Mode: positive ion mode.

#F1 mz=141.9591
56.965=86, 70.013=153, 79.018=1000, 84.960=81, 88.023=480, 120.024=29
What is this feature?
Not annotated. Elutes at 0.7 min.

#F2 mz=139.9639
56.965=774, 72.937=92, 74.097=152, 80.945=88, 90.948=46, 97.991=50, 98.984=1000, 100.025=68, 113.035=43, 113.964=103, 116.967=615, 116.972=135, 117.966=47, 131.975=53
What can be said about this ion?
Not annotated. Elutes at 0.8 min.

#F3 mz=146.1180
72.081=477 (C4H10N+), 84.045=809 (C4H6NO+), 84.081=482 (C5H10N+), 86.097=1000 (C5H12N+), 97.008=89, 101.060=107 (C5H9O2+), 102.055=143 (C4H8NO2+), 112.112=132, 118.065=111, 123.965=152, 128.951=95, 129.139=78, 130.050=482, 130.087=179 (C6H12NO2+)
Identity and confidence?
Composition C7H16NO2+; not identified further. (p = 1.00). Elutes at 0.9 min.

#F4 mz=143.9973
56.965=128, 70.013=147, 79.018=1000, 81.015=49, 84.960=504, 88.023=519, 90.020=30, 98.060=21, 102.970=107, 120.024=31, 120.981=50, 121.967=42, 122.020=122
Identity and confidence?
Unknown. Elutes at 1.0 min.

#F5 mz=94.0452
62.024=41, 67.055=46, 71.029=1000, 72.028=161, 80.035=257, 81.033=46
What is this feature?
Not annotated. Elutes at 1.0 min.

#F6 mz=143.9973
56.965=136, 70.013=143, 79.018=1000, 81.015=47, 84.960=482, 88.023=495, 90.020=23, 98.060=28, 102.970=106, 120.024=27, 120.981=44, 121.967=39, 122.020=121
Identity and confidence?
Unassigned. Elutes at 1.1 min.

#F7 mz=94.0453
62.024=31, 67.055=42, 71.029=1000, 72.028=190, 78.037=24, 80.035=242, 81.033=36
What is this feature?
No annotation. Elutes at 1.2 min.

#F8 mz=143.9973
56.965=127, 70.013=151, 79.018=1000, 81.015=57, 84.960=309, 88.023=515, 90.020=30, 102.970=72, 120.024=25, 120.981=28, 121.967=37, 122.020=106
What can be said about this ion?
Unassigned. Elutes at 1.5 min.

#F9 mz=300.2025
70.066=207, 72.081=55, 84.081=66, 84.960=51, 86.097=147, 89.060=1000 (C4H9O2+), 129.103=74, 133.086=523 (C6H13O3+), 171.099=65, 177.113=135, 237.909=159, 283.109=75, 283.175=294 (C12H27O7+), 284.180=62
Identity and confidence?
Composition C12H30NO7+; not identified further. Likely class: Organooxygen compounds. (p = 1.00). Elutes at 1.5 min.

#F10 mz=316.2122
62.061=55 (C2H8NO+), 81.070=55 (C6H9+), 84.081=43 (C5H10N+), 102.092=1000 (C5H12NO+), 103.095=53, 115.039=39, 123.117=201 (C9H15+), 124.121=22, 128.108=30, 316.212=375 (C16H30NO5+ (precursor))
Identity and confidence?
Likely formula C16H29NO5 ([M+H]+, ion C16H30NO5+). Likely class: Fatty Acyls. (p = 0.92). Elutes at 1.6 min.
Ranked candidates for C16H29NO5 [M+H]+: COC(=O)CCC(=O)OCCN1C(C)(C)CC(O)CC1(C)C: 11%; CC1(C)CC(OC(=O)CCCC(=O)O)CC(C)(C)N1CCO (in silico): 3%; COC(=O)CCC(=O)OC1CC(C)(C)N(CCO)C(C)(C)C1 (in silico): 3%; not listed: 83%

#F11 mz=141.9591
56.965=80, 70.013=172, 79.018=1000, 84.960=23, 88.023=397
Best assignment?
No annotation. Elutes at 1.7 min.

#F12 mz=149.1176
59.050=359 (C3H7O+), 73.065=1000 (C4H9O+), 77.999=53, 79.018=57, 86.026=85, 87.004=518, 95.031=84, 96.009=73, 100.025=52, 110.020=86, 113.964=164, 122.020=96, 128.020=122, 131.975=85
Identity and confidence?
Likely formula C7H16O3 ([M+H]+, ion C7H17O3+). Likely class: Organooxygen compounds. (p = 0.93). Elutes at 1.7 min.
Ranked candidates for C7H16O3 [M+H]+: 1-(1-methoxypropan-2-yloxy)propan-2-ol, COCC(C)OCC(C)O: 13%; 2-(2-methoxypropoxy)propan-1-ol, COC(C)COC(C)CO: 5%; not listed: 82%

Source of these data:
Organism: Mus musculus
MS platform: Q Exactive
Study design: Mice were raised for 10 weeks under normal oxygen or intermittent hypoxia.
Material: pulmonary artery
Data set: 2017 Mouse intermittent hypoxia (IH) - Aorta & pulmonary artery
Keywords: intermittent hypoxia, Pulmonary Artery, Aorta
Accession: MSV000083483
